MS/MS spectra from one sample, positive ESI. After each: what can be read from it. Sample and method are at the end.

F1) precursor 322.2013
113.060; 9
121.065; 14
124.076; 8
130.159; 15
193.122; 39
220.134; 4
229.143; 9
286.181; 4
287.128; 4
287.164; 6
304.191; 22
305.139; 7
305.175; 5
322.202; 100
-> The ion is C18H28NO4+. Retention 429 s.
Peaks:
- m/z 113.060 C6H9O2+
- m/z 121.065 C8H9O+
- m/z 124.076 C7H10NO+
- m/z 130.159 C8H20N+
- m/z 193.122 C12H17O2+
- m/z 220.134 C13H18NO2+
- m/z 229.143 C12H21O4+ (loss of C6H7N)
- m/z 286.181 C18H24NO2+ (loss of 2 H2O)
- m/z 287.164 C18H23O3+ (loss of H2O + NH3)
- m/z 304.191 C18H26NO3+ (loss of H2O)
- m/z 305.175 C18H25O4+ (loss of NH3)
- m/z 322.202 C18H28NO4+ precursor

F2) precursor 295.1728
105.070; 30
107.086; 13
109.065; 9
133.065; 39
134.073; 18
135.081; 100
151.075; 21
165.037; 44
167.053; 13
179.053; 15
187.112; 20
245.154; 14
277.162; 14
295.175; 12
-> The ion is C17H27O2S+. Retention 429 s.
Peaks:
- m/z 105.070 C8H9+
- m/z 107.086 C8H11+
- m/z 109.065 C7H9O+
- m/z 133.065 C9H9O+
- m/z 134.073 C9H10O+•
- m/z 135.081 C9H11O+
- m/z 151.075 C9H11O2+
- m/z 165.037 C9H9OS+
- m/z 167.053 C9H11OS+
- m/z 179.053 C10H11OS+
- m/z 187.112 C13H15O+
- m/z 245.154 C16H21O2+ (loss of CH6S)
- m/z 277.162 C17H25OS+ (loss of H2O)
- m/z 295.175 C17H27O2S+ precursor

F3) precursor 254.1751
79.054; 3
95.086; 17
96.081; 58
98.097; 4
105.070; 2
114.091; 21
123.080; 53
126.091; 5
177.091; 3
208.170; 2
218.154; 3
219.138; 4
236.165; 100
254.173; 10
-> The ion is C14H24NO3+. Retention 429 s.
Peaks:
- m/z 95.086 C7H11+
- m/z 96.081 C6H10N+
- m/z 98.097 C6H12N+
- m/z 114.091 C6H12NO+
- m/z 123.080 C8H11O+
- m/z 126.091 C7H12NO+
- m/z 219.138 C14H19O2+ (loss of H2O + NH3)
- m/z 236.165 C14H22NO2+ (loss of H2O)
- m/z 254.173 C14H24NO3+ precursor

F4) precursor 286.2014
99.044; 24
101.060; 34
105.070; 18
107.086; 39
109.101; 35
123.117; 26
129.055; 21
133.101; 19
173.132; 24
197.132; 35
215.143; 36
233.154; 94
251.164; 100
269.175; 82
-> The ion is C15H28NO4+. Retention 431 s.
Peaks:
- m/z 99.044 C5H7O2+
- m/z 101.060 C5H9O2+
- m/z 105.070 C8H9+
- m/z 107.086 C8H11+
- m/z 109.101 C8H13+
- m/z 123.117 C9H15+
- m/z 129.055 C6H9O3+
- m/z 133.101 C10H13+
- m/z 173.132 C13H17+
- m/z 197.132 C15H17+ (loss of H11NO4)
- m/z 215.143 C15H19O+ (loss of H9NO3)
- m/z 233.154 C15H21O2+ (loss of 2 H2O + NH3)
- m/z 251.164 C15H23O3+ (loss of H2O + NH3)
- m/z 269.175 C15H25O4+ (loss of NH3)

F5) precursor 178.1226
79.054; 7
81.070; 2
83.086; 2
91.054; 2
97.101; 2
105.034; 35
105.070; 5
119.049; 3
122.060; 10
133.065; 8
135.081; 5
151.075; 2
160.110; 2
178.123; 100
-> Ion C11H16NO+, likely [M+H]+ of C11H15NO; structure open. Retention 431 s.
Peaks:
- m/z 79.054 C6H7+ (loss of C5H9NO)
- m/z 81.070 C6H9+ (loss of C5H7NO)
- m/z 83.086 C6H11+ (loss of C5H5NO)
- m/z 91.054 C7H7+ (loss of C4H9NO)
- m/z 97.101 C7H13+ (loss of C4H3NO)
- m/z 105.034 C7H5O+ (loss of C4H11N)
- m/z 105.070 C8H9+ (loss of C3H7NO)
- m/z 119.049 C8H7O+ (loss of C3H9N)
- m/z 122.060 C7H8NO+ (loss of C4H8)
- m/z 133.065 C9H9O+ (loss of C2H7N)
- m/z 135.081 C9H11O+ (loss of C2H5N)
- m/z 178.123 C11H16NO+ precursor

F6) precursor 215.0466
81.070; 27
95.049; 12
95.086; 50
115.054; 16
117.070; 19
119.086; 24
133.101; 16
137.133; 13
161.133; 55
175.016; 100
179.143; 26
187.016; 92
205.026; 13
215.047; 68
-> Ion C9H12O4P+, likely [M+H]+ of C9H11O4P; structure open. Retention 432 s.
Peaks:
- m/z 81.070 C6H9+
- m/z 95.049 C6H7O+
- m/z 95.086 C7H11+
- m/z 115.054 C9H7+ (loss of H5O4P)
- m/z 117.070 C9H9+ (loss of H3PO4)
- m/z 119.086 C9H11+ (loss of HO4P)
- m/z 175.016 C6H8O4P+ (loss of C3H4)
- m/z 187.016 C7H8O4P+ (loss of C2H4)
- m/z 215.047 C9H12O4P+ precursor

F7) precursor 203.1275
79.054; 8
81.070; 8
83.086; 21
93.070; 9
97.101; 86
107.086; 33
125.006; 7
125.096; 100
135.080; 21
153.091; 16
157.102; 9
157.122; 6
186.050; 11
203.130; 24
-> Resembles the [M+H]+ spectrum of Azelaic acid (O=C(O)CCCCCCCC(=O)O, m/z 189.1121); the precursor differs by +CH2. Ion C10H19O4+, neutral C10H18O4. The formula is firmer than the structure. Retention 433 s.
Peaks:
- m/z 79.054 C6H7+
- m/z 81.070 C6H9+
- m/z 83.086 C6H11+
- m/z 93.070 C7H9+
- m/z 97.101 C7H13+
- m/z 107.086 C8H11+ (loss of C2H8O4)
- m/z 125.096 C8H13O+ (loss of C2H6O3)
- m/z 135.080 C9H11O+ (loss of CH8O3)
- m/z 153.091 C9H13O2+ (loss of CH6O2)
- m/z 157.122 C9H17O2+ (loss of CH2O2)
- m/z 203.130 C10H19O4+ precursor

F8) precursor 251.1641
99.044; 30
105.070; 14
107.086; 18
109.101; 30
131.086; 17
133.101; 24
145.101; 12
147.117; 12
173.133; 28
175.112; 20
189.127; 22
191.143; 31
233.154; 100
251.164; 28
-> The ion is C15H23O3+. Retention 435 s.
Peaks:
- m/z 99.044 C5H7O2+
- m/z 105.070 C8H9+
- m/z 107.086 C8H11+
- m/z 109.101 C8H13+
- m/z 131.086 C10H11+
- m/z 133.101 C10H13+
- m/z 145.101 C11H13+
- m/z 147.117 C11H15+
- m/z 173.133 C13H17+ (loss of C2H6O3)
- m/z 175.112 C12H15O+ (loss of C3H8O2)
- m/z 189.127 C13H17O+ (loss of C2H6O2)
- m/z 191.143 C13H19O+ (loss of C2H4O2)
- m/z 233.154 C15H21O2+ (loss of H2O)
- m/z 251.164 C15H23O3+ precursor

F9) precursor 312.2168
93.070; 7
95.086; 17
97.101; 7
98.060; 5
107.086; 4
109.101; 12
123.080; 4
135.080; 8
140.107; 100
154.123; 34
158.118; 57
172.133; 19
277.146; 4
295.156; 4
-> The ion is C17H30NO4+. Retention 436 s.
Peaks:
- m/z 93.070 C7H9+
- m/z 95.086 C7H11+
- m/z 97.101 C7H13+
- m/z 98.060 C5H8NO+
- m/z 109.101 C8H13+
- m/z 123.080 C8H11O+
- m/z 135.080 C9H11O+
- m/z 140.107 C8H14NO+
- m/z 154.123 C9H16NO+
- m/z 158.118 C8H16NO2+
- m/z 172.133 C9H18NO2+

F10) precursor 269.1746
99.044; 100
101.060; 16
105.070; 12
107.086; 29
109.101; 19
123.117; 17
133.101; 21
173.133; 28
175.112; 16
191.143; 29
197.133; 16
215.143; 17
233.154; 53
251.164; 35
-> The ion is C15H25O4+. Retention 436 s.
Peaks:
- m/z 99.044 C5H7O2+
- m/z 101.060 C5H9O2+
- m/z 105.070 C8H9+
- m/z 107.086 C8H11+
- m/z 109.101 C8H13+
- m/z 123.117 C9H15+
- m/z 133.101 C10H13+
- m/z 173.133 C13H17+ (loss of C2H8O4)
- m/z 175.112 C12H15O+ (loss of C3H10O3)
- m/z 191.143 C13H19O+ (loss of C2H6O3)
- m/z 197.133 C15H17+ (loss of H8O4)
- m/z 215.143 C15H19O+ (loss of 3 H2O)
- m/z 233.154 C15H21O2+ (loss of 2 H2O)
- m/z 251.164 C15H23O3+ (loss of H2O)

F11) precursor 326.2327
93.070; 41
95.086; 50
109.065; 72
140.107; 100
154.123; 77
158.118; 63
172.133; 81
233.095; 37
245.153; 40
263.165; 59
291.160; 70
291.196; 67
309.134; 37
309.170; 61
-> The ion is C18H32NO4+. Retention 439 s.
Peaks:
- m/z 93.070 C7H9+
- m/z 95.086 C7H11+
- m/z 109.065 C7H9O+
- m/z 154.123 C9H16NO+
- m/z 158.118 C8H16NO2+
- m/z 172.133 C9H18NO2+
- m/z 245.153 C16H21O2+ (loss of C2H11NO2)
- m/z 263.165 C16H23O3+ (loss of C2H9NO)
- m/z 291.196 C18H27O3+ (loss of H2O + NH3)

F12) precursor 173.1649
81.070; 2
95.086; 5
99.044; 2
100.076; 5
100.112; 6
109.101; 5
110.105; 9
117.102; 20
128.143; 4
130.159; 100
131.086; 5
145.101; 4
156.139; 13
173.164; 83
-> Ion C9H21N2O+, likely [M+H]+ of C9H20N2O; structure open. Likely class: Organic carbonic acids and derivatives. Retention 440 s.
Peaks:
- m/z 95.086 C7H11+ (loss of C2H10N2O)
- m/z 100.076 C5H10NO+ (loss of C4H11N)
- m/z 100.112 C6H14N+ (loss of C3H7NO)
- m/z 109.101 C8H13+ (loss of CH8N2O)
- m/z 117.102 C5H13N2O+ (loss of C4H8)
- m/z 128.143 C8H18N+ (loss of CH3NO)
- m/z 130.159 C8H20N+ (loss of HNCO)
- m/z 156.139 C9H18NO+ (loss of NH3)
- m/z 173.164 C9H21N2O+ precursor
Possible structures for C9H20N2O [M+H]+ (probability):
- 1,1-dibutylurea, CCCCN(CCCC)C(N)=O, p=0.46
- something else, p=0.54

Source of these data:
Source given for the study: environmental samples
Instrument: Q Exactive
Study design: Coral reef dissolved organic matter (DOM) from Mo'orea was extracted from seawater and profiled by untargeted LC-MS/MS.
Setting: coral reef, Mo'orea
Method: Q Exactive LC-MS/MS, PPL extract
Material: seawater DOM (PPL extract)
Dataset: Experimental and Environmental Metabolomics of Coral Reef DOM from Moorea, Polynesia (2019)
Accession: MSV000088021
